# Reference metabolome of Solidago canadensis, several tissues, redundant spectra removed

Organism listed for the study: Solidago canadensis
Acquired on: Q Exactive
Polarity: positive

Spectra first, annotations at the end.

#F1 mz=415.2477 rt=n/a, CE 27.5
55.055: 65 C4H7+; 67.055: 22 C5H7+; 79.055: 18 C6H7+; 81.071: 29 C6H9+; 83.050: 100 C5H7O+; 91.055: 15 C7H7+; 93.070: 27 C7H9+; 95.086: 20 C7H11+; 98.985: 32; 105.070: 17 C8H9+; 107.086: 26 C8H11+; 119.086: 20 C9H11+; 121.101: 18 C9H13+; 133.101: 14 C10H13+; 135.117: 15 C10H15+; 149.133: 14 C11H17+; 155.011: 38; 261.221: 44 C18H29O+
#F2 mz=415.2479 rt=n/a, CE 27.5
55.055: 55 C4H7+; 83.050: 100 C5H7O+; 91.055: 8 C7H7+; 93.070: 14 C7H9+; 95.086: 7 C7H11+; 105.070: 12 C8H9+; 107.086: 14 C8H11+; 111.044: 7 C6H7O2+; 119.086: 21 C9H11+; 121.101: 19 C9H13+; 133.101: 10 C10H13+; 135.081: 41 C9H11O+; 145.101: 9 C11H13+; 157.101: 8 C12H13+; 159.117: 9 C12H15+; 171.117: 7 C13H15+; 297.185: 9 C20H25O2+; 315.195: 26 C20H27O3+
#F3 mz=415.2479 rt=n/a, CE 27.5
55.055: 57 C4H7+; 79.055: 4; 81.071: 4; 83.050: 100 C5H7O+; 91.055: 4 C7H7+; 93.070: 5 C7H9+; 95.086: 4; 105.070: 6 C8H9+; 107.086: 6 C8H11+; 111.044: 3; 119.086: 13 C9H11+; 133.101: 4; 135.080: 11 C9H11O+; 145.101: 4; 157.101: 4; 297.185: 6 C20H25O2+; 315.196: 32 C20H27O3+; 415.247: 16 C25H35O5+ (precursor)
#F4 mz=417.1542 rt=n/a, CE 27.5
79.055: 4 C6H7+; 107.049: 4 C7H7O+; 117.070: 5 C9H9+; 123.044: 5 C7H7O2+; 145.065: 9 C10H9O+; 167.070: 100 C9H11O3+; 173.060: 14 C11H9O2+; 181.049: 35 C9H9O4+; 191.070: 7 C11H11O3+; 205.086: 3; 233.081: 7 C13H13O4+; 235.096: 3; 387.144: 15 C21H23O7+; 417.154: 35 C22H25O8+ (precursor)
#F5 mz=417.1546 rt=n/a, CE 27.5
79.055: 4; 107.050: 6 C7H7O+; 117.070: 6 C9H9+; 123.044: 7 C7H7O2+; 145.065: 9 C10H9O+; 167.070: 100 C9H11O3+; 173.060: 15 C11H9O2+; 181.050: 40 C9H9O4+; 191.070: 8 C11H11O3+; 205.086: 3; 233.081: 6 C13H13O4+; 235.097: 3; 317.211: 3; 387.144: 13 C21H23O7+; 417.155: 39 C22H25O8+ (precursor)
#F6 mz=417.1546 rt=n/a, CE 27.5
69.034: 8 C4H5O+; 81.034: 6 C5H5O+; 85.029: 17 C4H5O2+; 97.029: 7 C5H5O2+; 105.019: 7 C3H5O4+; 107.050: 7 C7H7O+; 117.070: 6 C9H9+; 123.044: 7 C7H7O2+; 127.039: 11 C6H7O3+; 145.065: 9 C10H9O+; 151.112: 7 C10H15O+; 167.070: 100 C9H11O3+; 173.060: 15 C11H9O2+; 181.050: 41 C9H9O4+; 191.070: 10 C11H11O3+; 233.081: 7 C13H13O4+; 387.144: 12 C21H23O7+; 417.154: 30 C22H25O8+ (precursor)
#F7 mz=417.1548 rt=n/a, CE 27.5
81.071: 3; 85.029: 3; 95.086: 4 C7H11+; 115.055: 3; 117.070: 5 C9H9+; 123.044: 7 C7H7O2+; 145.065: 8 C10H9O+; 167.070: 100 C9H11O3+; 173.060: 16 C11H9O2+; 181.050: 23 C9H9O4+; 233.081: 6 C13H13O4+; 387.144: 15 C21H23O7+; 417.154: 39 C22H25O8+ (precursor)
#F8 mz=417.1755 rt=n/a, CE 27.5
69.034: 55 C4H5O+; 81.034: 39 C5H5O+; 81.071: 42 C6H9+; 85.029: 100 C4H5O2+; 87.008: 40 C3H3O3+; 93.070: 58 C7H9+; 97.029: 44 C5H5O2+; 105.019: 40 C3H5O4+; 105.070: 28 C8H9+; 107.086: 28 C8H11+; 109.029: 38 C6H5O2+; 109.102: 29 C8H13+; 123.117: 25 C9H15+; 127.039: 63 C6H7O3+; 133.101: 30 C10H13+; 145.049: 30 C6H9O4+; 151.112: 59 C10H15O+; 169.122: 34 C10H17O2+
#F9 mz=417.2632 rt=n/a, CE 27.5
55.055: 83 C4H7+; 67.055: 33 C5H7+; 81.071: 32 C6H9+; 83.050: 88 C5H7O+; 93.070: 36 C7H9+; 95.086: 43 C7H11+; 105.070: 44 C8H9+; 107.086: 45 C8H11+; 109.101: 48 C8H13+; 111.044: 19 C6H7O2+; 119.086: 77 C9H11+; 121.101: 30 C9H13+; 133.101: 43 C10H13+; 145.101: 28 C11H13+; 147.117: 34 C11H15+; 159.116: 24 C12H15+; 299.200: 61 C20H27O2+; 317.211: 100 C20H29O3+
#F10 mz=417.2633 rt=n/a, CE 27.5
55.055: 67 C4H7+; 67.055: 47 C5H7+; 81.071: 58 C6H9+; 83.050: 62 C5H7O+; 93.070: 42 C7H9+; 95.086: 64 C7H11+; 105.070: 45 C8H9+; 107.086: 52 C8H11+; 109.102: 53 C8H13+; 111.044: 32 C6H7O2+; 119.086: 79 C9H11+; 133.101: 51 C10H13+; 145.101: 27 C11H13+; 147.117: 39 C11H15+; 155.010: 28; 159.117: 28 C12H15+; 299.201: 71 C20H27O2+; 317.211: 100 C20H29O3+
#F11 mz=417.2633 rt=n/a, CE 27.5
55.055: 23 C4H7+; 67.055: 12 C5H7+; 81.071: 15 C6H9+; 83.050: 100 C5H7O+; 93.071: 12 C7H9+; 95.086: 16 C7H11+; 105.070: 16 C8H9+; 107.086: 15 C8H11+; 109.101: 17 C8H13+; 111.044: 11 C6H7O2+; 119.086: 30 C9H11+; 121.102: 11 C9H13+; 133.101: 18 C10H13+; 145.101: 10 C11H13+; 147.117: 11 C11H15+; 159.117: 8 C12H15+; 299.201: 24 C20H27O2+; 317.211: 41 C20H29O3+
#F12 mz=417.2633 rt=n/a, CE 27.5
55.055: 69 C4H7+; 67.055: 34 C5H7+; 83.050: 100 C5H7O+; 93.070: 21 C7H9+; 95.050: 49 C6H7O+; 95.086: 38 C7H11+; 105.070: 25 C8H9+; 107.086: 26 C8H11+; 119.086: 48 C9H11+; 121.101: 28 C9H13+; 133.102: 24 C10H13+; 135.081: 19 C9H11O+; 145.101: 18 C11H13+; 147.117: 19 C11H15+; 159.117: 23 C12H15+; 203.143: 30 C14H19O+; 281.190: 17 C20H25O+; 299.200: 47 C20H27O2+

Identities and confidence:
F1 (415.2477): Composition C25H35O5+; not identified further. Confidence 0.92.
F2 (415.2479): Composition C25H35O5+; not identified further. Confidence 1.00.
F3 (415.2479): Composition C25H35O5+; not identified further. Class: Prenol lipids.
F4 (417.1542): Composition C22H25O8+; not identified further.
Ranked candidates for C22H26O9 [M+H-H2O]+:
Ciwujiatone, COc1cc(C(=O)C2COC(c3cc(OC)c(O)c(OC)c3)C2CO)cc(OC)c1O 34%
something else 66%
F5 (417.1546): Composition C22H25O8+; not identified further.
F6 (417.1546): Composition C22H25O8+; not identified further. Class: Furanoid lignans. Confidence 0.98.
F7 (417.1548): Composition C22H25O8+; not identified further.
Ranked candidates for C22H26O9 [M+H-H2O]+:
Ciwujiatone, COc1cc(C(=O)C2COC(c3cc(OC)c(O)c(OC)c3)C2CO)cc(OC)c1O 34%
something else 66%
F8 (417.1755): C19H29O10+; most likely C19H28O10 as [M+H]+. No structure assigned.
F9 (417.2632): Composition C25H37O5+; not identified further. Class: Prenol lipids. Confidence 1.00.
F10 (417.2633): Composition C25H37O5+; not identified further. Class: Prenol lipids.
F11 (417.2633): Composition C25H37O5+; not identified further. Confidence 1.00.
F12 (417.2633): Composition C25H37O5+; not identified further. Class: Prenol lipids.
